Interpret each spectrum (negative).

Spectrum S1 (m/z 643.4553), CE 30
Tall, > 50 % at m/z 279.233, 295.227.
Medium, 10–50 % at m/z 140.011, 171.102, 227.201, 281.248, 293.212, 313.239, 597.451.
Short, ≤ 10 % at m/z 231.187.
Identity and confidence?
Ion formula C37H64NaO7-; adduct and structure open. Likely class: Fatty Acyls. Another ion of the same compound would help confirm this. RT = 9.8 min

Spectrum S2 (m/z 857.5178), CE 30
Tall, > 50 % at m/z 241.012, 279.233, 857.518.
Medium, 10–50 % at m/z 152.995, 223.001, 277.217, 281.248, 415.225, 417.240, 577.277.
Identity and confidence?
Main product ions: 281.248 C18H33O2-, 279.233 C18H31O2-, 241.012 C6H10O8P-. Level 3: PI 36:4 | C45H79O13P | [M-H]-. RT = 9.8 min

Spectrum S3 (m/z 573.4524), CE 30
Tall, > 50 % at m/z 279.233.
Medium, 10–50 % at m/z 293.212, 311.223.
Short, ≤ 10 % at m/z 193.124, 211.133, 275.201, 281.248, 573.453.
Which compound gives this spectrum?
C36H61O5-; most likely C36H62O5 as [M-H]-. No structure assigned. Likely class: Fatty Acyls. RT = 9.7 min.
Chance of each structure for C36H62O5 [M-H]-: CCCCCC=CCC=CCCCCCCCC(=O)OC(C=CC1OC1CCCCCCCC(=O)O)CCCCC (in silico): 7% | CCCCCC=CCC=CCCCCCCCC(=O)OC(CCCCCCC=CC=CC(O)CCCCC)C(=O)O (in silico): 3% | not listed: 90%

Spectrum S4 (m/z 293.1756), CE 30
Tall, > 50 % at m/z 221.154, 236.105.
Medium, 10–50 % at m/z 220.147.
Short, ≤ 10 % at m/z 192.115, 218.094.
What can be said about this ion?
Formula only (level 4): ion C17H25O4-; adduct uncertain. RT = 9.7 min

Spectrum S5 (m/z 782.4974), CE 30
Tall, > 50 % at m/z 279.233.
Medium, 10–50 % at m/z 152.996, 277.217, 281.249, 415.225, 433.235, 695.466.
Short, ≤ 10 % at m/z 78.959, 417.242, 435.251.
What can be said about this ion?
Lipid: PS 18:2_18:2 (C42H74NO10P, [M-H]-). RT = 9.8 min

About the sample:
Source: Helicoverpa armigera
Instrument: Thermo Fusion Tribrid Orbitrap
Treatment: artificial diet (control)
Method: negative mode
Material: whole larvae
Medium: artificial diet
Time: early response (0.5-6 h)
Sample: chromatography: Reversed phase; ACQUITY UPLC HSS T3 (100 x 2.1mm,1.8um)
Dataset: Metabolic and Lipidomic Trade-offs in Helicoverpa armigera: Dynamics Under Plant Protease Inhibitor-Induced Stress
